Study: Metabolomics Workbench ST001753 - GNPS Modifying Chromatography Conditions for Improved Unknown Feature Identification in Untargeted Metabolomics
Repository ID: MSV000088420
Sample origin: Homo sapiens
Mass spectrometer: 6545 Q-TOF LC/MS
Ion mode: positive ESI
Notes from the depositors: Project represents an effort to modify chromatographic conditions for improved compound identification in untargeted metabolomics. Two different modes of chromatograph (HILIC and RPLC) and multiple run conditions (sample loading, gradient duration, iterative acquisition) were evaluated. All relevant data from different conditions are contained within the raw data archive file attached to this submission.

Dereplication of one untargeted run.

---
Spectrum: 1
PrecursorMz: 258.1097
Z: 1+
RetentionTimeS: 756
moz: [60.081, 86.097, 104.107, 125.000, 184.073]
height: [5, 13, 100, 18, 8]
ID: Level 2: Glycero-3-phosphocholine | C8H20NO6P | [M+H]+ | C[N+](C)(C)CCOP(=O)([O-])OCC(O)CO.
Annotated peaks: 184.073: C5H15NO4P+; 125.000: C2H6O4P+; 104.107: C5H14NO+; 86.097: C5H12N+; 60.081: C3H10N+

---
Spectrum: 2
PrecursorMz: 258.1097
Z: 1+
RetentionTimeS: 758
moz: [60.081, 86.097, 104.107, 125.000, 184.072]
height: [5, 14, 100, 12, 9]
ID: [M]+, C8H21NO6P, C[N+](C)(C)CCOP(=O)(O)OCC(O)CO, Glycero-3-phosphocholine [level 2].
Annotated peaks: 184.072: C5H15NO4P+; 125.000: C2H6O4P+; 104.107: C5H14NO+; 86.097: C5H12N+; 60.081: C3H10N+

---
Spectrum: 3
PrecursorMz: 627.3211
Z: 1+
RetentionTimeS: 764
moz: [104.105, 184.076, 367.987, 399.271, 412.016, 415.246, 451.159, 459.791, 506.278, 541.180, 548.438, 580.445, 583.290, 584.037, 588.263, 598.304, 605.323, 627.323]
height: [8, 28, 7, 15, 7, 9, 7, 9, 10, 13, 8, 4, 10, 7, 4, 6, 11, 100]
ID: No confident match or formula.

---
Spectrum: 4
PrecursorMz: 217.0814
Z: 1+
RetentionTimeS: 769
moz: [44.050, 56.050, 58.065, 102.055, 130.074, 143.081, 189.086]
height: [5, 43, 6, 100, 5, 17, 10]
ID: C8H13N2O5+; most likely C8H12N2O5 as [M+H]+. No structure assigned.
Annotated peaks: 189.086: C7H13N2O4+; 143.081: C6H11N2O2+; 102.055: C4H8NO2+; 58.065: C3H8N+; 56.050: C3H6N+; 44.050: C2H6N+
Structure candidates, most likely first: 2-[4-(carboxymethyl)-3-oxopiperazin-1-yl]acetic acid, O=C(O)CN1CCN(CC(=O)O)C(=O)C1 as [M+H]+ 0.39; Ethylenediaminetriacetic acid, O=C(O)CNCCN(CC(=O)O)CC(=O)O as [M+H-H2O]+ 0.10; not listed 0.51

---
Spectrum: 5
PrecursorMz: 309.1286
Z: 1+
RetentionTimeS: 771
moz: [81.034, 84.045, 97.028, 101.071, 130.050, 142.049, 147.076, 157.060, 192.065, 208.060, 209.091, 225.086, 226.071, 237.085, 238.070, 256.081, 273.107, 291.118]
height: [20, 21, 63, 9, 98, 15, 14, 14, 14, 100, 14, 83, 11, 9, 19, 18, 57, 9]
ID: C11H21N2O8+; most likely C11H20N2O8 as [M+H]+. No structure assigned. Likely class: Carboxylic acids and derivatives.
Annotated peaks: 291.118: C11H19N2O7+; 273.107: C11H17N2O6+; 256.081: C11H14NO6+; 238.070: C11H12NO5+; 226.071: C10H12NO5+; 225.086: C10H13N2O4+; 209.091: C10H13N2O3+; 208.060: C10H10NO4+; 192.065: C10H10NO3+; 157.060: C6H9N2O3+; 147.076: C5H11N2O3+; 142.049: C6H8NO3+; 130.050: C5H8NO3+; 101.071: C4H9N2O+; 97.028: C5H5O2+; 84.045: C4H6NO+; 81.034: C5H5O+
Structure candidates for C11H20N2O8 [M+H]+, most likely first: NC(=O)CCC(NCC(=O)C(O)C(O)C(O)CO)C(=O)O 0.45; NC(=O)CCC(NC(C=O)C(O)C(O)C(O)CO)C(=O)O (in silico) 0.03; not listed 0.52

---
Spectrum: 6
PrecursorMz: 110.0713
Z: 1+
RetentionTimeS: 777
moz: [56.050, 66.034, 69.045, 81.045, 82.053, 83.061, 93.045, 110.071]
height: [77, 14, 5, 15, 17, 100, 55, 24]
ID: Ion formula C5H8N3+; adduct and structure open.
Annotated peaks: 110.071: C5H8N3+ precursor; 93.045: C5H5N2+; 83.061: C4H7N2+; 81.045: C4H5N2+; 69.045: C3H5N2+; 66.034: C4H4N+; 56.050: C3H6N+

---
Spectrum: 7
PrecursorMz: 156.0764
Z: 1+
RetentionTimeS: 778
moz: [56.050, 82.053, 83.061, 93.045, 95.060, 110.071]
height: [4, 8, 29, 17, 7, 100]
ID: [M+H]+ of histidine (C6H9N3O2); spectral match. NC(Cc1c[nH]cn1)C(=O)O.
Annotated peaks: 110.071: C5H8N3+ histidine immonium; 95.060: C5H7N2+; 93.045: C5H5N2+; 83.061: C4H7N2+; 56.050: C3H6N+

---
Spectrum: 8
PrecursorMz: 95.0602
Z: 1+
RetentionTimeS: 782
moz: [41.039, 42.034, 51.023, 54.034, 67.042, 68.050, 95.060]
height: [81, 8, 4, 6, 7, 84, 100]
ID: C5H7N2+; most likely C5H6N2 as [M+H]+. No structure assigned.
Annotated peaks: 95.060: C5H7N2+ precursor; 68.050: C4H6N+; 54.034: C3H4N+; 51.023: C4H3+; 42.034: C2H4N+; 41.039: C3H5+

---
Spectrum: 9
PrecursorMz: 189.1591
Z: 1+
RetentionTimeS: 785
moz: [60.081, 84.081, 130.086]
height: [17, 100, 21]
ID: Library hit: Nepsilon,nepsilon,nepsilon-trimethyllysine; C9H20N2O2; [M+H]+; O=C([O-])C(N)CCCC[N+](C)(C)C.
Annotated peaks: 130.086: C6H12NO2+; 84.081: C5H10N+; 60.081: C3H10N+ protonated trimethylamine

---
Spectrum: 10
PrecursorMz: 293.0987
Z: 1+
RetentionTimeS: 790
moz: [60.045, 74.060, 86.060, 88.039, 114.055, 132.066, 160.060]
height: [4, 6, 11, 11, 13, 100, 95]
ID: Level 2: EDTA | C10H16N2O8 | [M+H]+ | O=C(O)CN(CCN(CC(=O)O)CC(=O)O)CC(=O)O.
Annotated peaks: 160.060: C6H10NO4+; 132.066: C5H10NO3+; 114.055: C5H8NO2+; 88.039: C3H6NO2+; 86.060: C4H8NO+; 74.060: C3H8NO+; 60.045: C2H6NO+

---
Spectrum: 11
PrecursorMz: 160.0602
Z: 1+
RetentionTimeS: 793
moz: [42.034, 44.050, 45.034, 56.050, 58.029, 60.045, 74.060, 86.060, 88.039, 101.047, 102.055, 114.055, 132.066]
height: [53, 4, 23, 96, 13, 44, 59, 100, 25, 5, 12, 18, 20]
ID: Ion formula C6H10NO4+; adduct and structure open. Likely class: Carboxylic acids and derivatives.
Annotated peaks: 132.066: C5H10NO3+; 114.055: C5H8NO2+; 102.055: C4H8NO2+; 88.039: C3H6NO2+; 86.060: C4H8NO+; 74.060: C3H8NO+; 60.045: C2H6NO+; 58.029: C2H4NO+; 56.050: C3H6N+; 45.034: C2H5O+; 44.050: C2H6N+; 42.034: C2H4N+

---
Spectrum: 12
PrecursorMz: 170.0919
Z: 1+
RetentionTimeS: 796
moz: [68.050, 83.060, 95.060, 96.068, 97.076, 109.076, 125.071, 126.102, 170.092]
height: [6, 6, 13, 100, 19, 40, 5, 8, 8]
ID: C7H11N3O2, seen as [M+H]+. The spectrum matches 3-methylhistidine, Cn1cncc1CC(N)C(=O)O (MSI level 2). The spectrum does not separate it from 1-Methyl-L-histidine (Cn1cnc(CC(N)C(=O)O)c1).
Annotated peaks: 170.092: C7H12N3O2+ precursor; 126.102: C6H12N3+; 125.071: C6H9N2O+; 109.076: C6H9N2+; 97.076: C5H9N2+; 95.060: C5H7N2+; 83.060: C4H7N2+; 68.050: C4H6N+

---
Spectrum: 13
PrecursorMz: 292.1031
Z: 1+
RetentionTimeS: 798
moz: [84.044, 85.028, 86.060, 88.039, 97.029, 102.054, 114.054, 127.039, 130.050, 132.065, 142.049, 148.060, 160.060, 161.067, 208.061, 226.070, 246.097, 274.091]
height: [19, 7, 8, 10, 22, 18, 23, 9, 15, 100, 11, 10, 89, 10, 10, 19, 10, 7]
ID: Ion formula C11H18NO8+; adduct and structure open. Likely class: Carboxylic acids and derivatives.
Annotated peaks: 274.091: C11H16NO7+; 246.097: C10H16NO6+; 226.070: C10H12NO5+; 208.061: C10H10NO4+; 160.060: C6H10NO4+; 148.060: C5H10NO4+; 142.049: C6H8NO3+; 132.065: C5H10NO3+; 130.050: C5H8NO3+; 127.039: C6H7O3+; 114.054: C5H8NO2+; 102.054: C4H8NO2+; 97.029: C5H5O2+; 88.039: C3H6NO2+; 86.060: C4H8NO+; 85.028: C4H5O2+; 84.044: C4H6NO+

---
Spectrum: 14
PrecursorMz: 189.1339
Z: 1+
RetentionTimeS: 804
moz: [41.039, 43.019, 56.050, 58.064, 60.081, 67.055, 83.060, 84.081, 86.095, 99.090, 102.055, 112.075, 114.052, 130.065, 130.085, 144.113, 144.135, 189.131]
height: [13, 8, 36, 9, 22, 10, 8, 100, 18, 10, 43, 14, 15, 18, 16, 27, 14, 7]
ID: Ion formula C7H17N4O2+; adduct and structure open. Likely class: Carboxylic acids and derivatives.
Annotated peaks: 144.113: C6H14N3O+; 112.075: C6H10NO+; 102.055: C4H8NO2+; 84.081: C5H10N+; 83.060: C4H7N2+; 67.055: C5H7+; 60.081: C3H10N+; 58.064: C3H8N+; 56.050: C3H6N+; 43.019: C2H3O+; 41.039: C3H5+

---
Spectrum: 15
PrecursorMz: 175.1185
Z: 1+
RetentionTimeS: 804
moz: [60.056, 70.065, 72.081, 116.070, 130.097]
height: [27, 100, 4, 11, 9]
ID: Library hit: Arginine; C6H14N4O2; [M+H]+; N=C(N)NCCCC(N)C(=O)O.
Annotated peaks: 130.097: C5H12N3O+; 116.070: C5H10NO2+; 72.081: C4H10N+; 70.065: C4H8N+

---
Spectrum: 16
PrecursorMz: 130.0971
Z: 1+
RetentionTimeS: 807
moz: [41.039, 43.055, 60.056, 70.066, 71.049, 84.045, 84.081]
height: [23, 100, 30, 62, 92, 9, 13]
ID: Ion formula C5H12N3O+; adduct and structure open. Possibly formed in the source.
Annotated peaks: 84.045: C4H6NO+; 71.049: C4H7O+; 70.066: C4H8N+; 43.055: C3H7+; 41.039: C3H5+

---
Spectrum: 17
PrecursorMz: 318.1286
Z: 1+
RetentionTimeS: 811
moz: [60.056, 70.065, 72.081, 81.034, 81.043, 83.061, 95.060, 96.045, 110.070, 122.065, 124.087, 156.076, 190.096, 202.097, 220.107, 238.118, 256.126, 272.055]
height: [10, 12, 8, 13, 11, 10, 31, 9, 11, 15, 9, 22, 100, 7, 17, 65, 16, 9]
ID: C12H20N3O7+; most likely C12H19N3O7 as [M+H]+. No structure assigned. Likely class: Carboxylic acids and derivatives.
Annotated peaks: 238.118: C11H16N3O3+; 220.107: C11H14N3O2+; 202.097: C11H12N3O+; 190.096: C10H12N3O+; 156.076: C6H10N3O2+; 124.087: C6H10N3+; 96.045: C5H6NO+; 95.060: C5H7N2+; 83.061: C4H7N2+; 81.034: C5H5O+; 72.081: C4H10N+; 70.065: C4H8N+
Structure candidates for C12H19N3O7 [M+H]+, most likely first: <small>D</small>-Fructose-<small>L</small>-histidine, O=C(O)C(Cc1cnc[nH]1)NCC(=O)C(O)C(O)C(O)CO 0.20; N-(1-Deoxy-1-fructosyl)histidine, O=C(O)C(Cc1c[nH]cn1)NCC1(O)OC(CO)C(O)C1O 0.12; O=C(O)C(Cc1cnc[nH]1)NCC1(O)OCC(O)C(O)C1O 0.05; not listed 0.63

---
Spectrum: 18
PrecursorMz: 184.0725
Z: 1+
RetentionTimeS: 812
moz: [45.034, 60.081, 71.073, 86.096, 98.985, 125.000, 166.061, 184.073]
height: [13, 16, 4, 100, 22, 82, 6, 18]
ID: Ion formula C5H15NO4P+; adduct and structure open.
Annotated peaks: 184.073: C5H15NO4P+ precursor; 125.000: C2H6O4P+; 98.985: H4O4P+; 86.096: C5H12N+; 60.081: C3H10N+; 45.034: C2H5O+

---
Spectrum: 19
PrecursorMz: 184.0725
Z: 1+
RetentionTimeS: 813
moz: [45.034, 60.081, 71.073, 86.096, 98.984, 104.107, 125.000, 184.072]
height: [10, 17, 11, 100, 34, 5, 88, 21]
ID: Ion formula C5H15NO4P+; adduct and structure open.
Annotated peaks: 184.072: C5H15NO4P+ precursor; 125.000: C2H6O4P+; 104.107: C5H14NO+; 98.984: H4O4P+; 86.096: C5H12N+; 60.081: C3H10N+; 45.034: C2H5O+

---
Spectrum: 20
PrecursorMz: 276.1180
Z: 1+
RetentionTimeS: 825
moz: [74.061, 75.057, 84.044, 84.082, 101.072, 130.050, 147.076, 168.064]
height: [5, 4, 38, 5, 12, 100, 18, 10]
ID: Ion formula C10H18N3O6+; adduct and structure open. Likely class: Carboxylic acids and derivatives.
Annotated peaks: 168.064: C8H10NO3+; 147.076: C5H11N2O3+; 130.050: C5H8NO3+; 101.072: C4H9N2O+; 84.044: C4H6NO+; 74.061: C3H8NO+

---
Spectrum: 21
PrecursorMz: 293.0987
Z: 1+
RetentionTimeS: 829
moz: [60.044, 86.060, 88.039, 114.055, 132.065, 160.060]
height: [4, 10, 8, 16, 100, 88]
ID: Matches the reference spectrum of EDTA. Formula C10H16N2O8, ion [M+H]+, structure O=C(O)CN(CCN(CC(=O)O)CC(=O)O)CC(=O)O.
Annotated peaks: 160.060: C6H10NO4+; 132.065: C5H10NO3+; 114.055: C5H8NO2+; 88.039: C3H6NO2+; 86.060: C4H8NO+; 60.044: C2H6NO+

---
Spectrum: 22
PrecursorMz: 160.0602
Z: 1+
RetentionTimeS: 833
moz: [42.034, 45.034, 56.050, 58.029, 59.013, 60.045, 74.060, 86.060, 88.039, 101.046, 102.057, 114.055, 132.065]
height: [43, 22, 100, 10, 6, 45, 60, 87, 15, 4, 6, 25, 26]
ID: Ion formula C6H10NO4+; adduct and structure open.
Annotated peaks: 132.065: C5H10NO3+; 114.055: C5H8NO2+; 88.039: C3H6NO2+; 86.060: C4H8NO+; 74.060: C3H8NO+; 60.045: C2H6NO+; 59.013: C2H3O2+; 58.029: C2H4NO+; 56.050: C3H6N+; 45.034: C2H5O+; 42.034: C2H4N+

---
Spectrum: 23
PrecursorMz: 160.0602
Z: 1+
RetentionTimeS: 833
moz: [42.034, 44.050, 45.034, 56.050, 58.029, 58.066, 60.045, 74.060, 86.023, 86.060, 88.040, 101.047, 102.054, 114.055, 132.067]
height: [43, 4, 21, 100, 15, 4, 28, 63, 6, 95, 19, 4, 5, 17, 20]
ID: Ion formula C6H10NO4+; adduct and structure open.
Annotated peaks: 114.055: C5H8NO2+; 102.054: C4H8NO2+; 88.040: C3H6NO2+; 86.060: C4H8NO+; 86.023: C3H4NO2+; 74.060: C3H8NO+; 60.045: C2H6NO+; 58.066: C3H8N+; 58.029: C2H4NO+; 56.050: C3H6N+; 45.034: C2H5O+; 44.050: C2H6N+; 42.034: C2H4N+

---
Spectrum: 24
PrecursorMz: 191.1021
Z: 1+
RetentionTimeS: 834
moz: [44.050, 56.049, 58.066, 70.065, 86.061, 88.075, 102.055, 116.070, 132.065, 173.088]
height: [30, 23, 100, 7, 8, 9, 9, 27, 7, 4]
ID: C7H15N2O4+; most likely C7H14N2O4 as [M+H]+. No structure assigned. Likely class: Carboxylic acids and derivatives.
Annotated peaks: 132.065: C5H10NO3+; 116.070: C5H10NO2+; 102.055: C4H8NO2+; 88.075: C4H10NO+; 86.061: C4H8NO+; 70.065: C4H8N+; 58.066: C3H8N+; 56.049: C3H6N+; 44.050: C2H6N+

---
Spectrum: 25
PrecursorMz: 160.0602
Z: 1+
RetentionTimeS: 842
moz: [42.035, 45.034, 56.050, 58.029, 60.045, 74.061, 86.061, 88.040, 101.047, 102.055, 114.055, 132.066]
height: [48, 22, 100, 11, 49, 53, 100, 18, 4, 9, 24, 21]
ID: Ion formula C6H10NO4+; adduct and structure open.
Annotated peaks: 132.066: C5H10NO3+; 114.055: C5H8NO2+; 102.055: C4H8NO2+; 88.040: C3H6NO2+; 86.061: C4H8NO+; 74.061: C3H8NO+; 60.045: C2H6NO+; 58.029: C2H4NO+; 56.050: C3H6N+; 45.034: C2H5O+; 42.035: C2H4N+

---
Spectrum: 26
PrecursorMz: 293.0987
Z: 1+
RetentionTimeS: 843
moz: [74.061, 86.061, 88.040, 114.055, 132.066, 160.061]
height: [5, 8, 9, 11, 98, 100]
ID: [M+H]+, C10H16N2O8, O=C(O)CN(CCN(CC(=O)O)CC(=O)O)CC(=O)O, EDTA [level 2].
Annotated peaks: 160.061: C6H10NO4+; 132.066: C5H10NO3+; 114.055: C5H8NO2+; 88.040: C3H6NO2+; 86.061: C4H8NO+; 74.061: C3H8NO+

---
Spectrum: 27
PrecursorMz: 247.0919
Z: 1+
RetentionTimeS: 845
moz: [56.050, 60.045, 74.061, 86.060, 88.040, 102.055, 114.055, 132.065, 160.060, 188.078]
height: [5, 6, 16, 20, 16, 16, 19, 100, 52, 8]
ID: Ion formula C9H15N2O6+; adduct and structure open.
Annotated peaks: 160.060: C6H10NO4+; 132.065: C5H10NO3+; 114.055: C5H8NO2+; 102.055: C4H8NO2+; 88.040: C3H6NO2+; 86.060: C4H8NO+; 74.061: C3H8NO+; 60.045: C2H6NO+; 56.050: C3H6N+
Structure candidates, most likely first: O=C(O)CN(CO)CCN(CC(=O)O)CC(=O)O as [M+H-H2O]+ 0.17; C=[N+](CCN(CC(=O)O)CC(=O)O)CC(=O)O as [M]+ 0.06; not listed 0.77

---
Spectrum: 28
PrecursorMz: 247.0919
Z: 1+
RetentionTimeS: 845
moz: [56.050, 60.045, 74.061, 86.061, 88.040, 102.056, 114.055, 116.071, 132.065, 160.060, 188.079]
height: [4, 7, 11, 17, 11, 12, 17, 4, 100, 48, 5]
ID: Ion formula C9H15N2O6+; adduct and structure open.
Annotated peaks: 160.060: C6H10NO4+; 132.065: C5H10NO3+; 116.071: C5H10NO2+; 114.055: C5H8NO2+; 102.056: C4H8NO2+; 88.040: C3H6NO2+; 86.061: C4H8NO+; 74.061: C3H8NO+; 60.045: C2H6NO+; 56.050: C3H6N+
Structure candidates, most likely first: O=C(O)CN(CO)CCN(CC(=O)O)CC(=O)O as [M+H-H2O]+ 0.17; C=[N+](CCN(CC(=O)O)CC(=O)O)CC(=O)O as [M]+ 0.06; not listed 0.77

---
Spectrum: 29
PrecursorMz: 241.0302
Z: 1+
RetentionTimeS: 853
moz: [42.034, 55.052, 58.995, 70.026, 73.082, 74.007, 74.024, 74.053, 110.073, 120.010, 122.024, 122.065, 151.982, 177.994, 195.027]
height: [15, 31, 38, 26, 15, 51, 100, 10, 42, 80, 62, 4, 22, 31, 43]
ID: Tentative: Cystine (C6H12N2O4S2, [M+H]+), NC(CSSCC(N)C(=O)O)C(=O)O, or a close isomer.
Annotated peaks: 151.982: C3H6NO2S2+; 122.024: C6H4NO2+; 120.010: C3H6NO2S+; 74.024: C2H4NO2+; 74.007: C2H4NS+; 58.995: C2H3S+
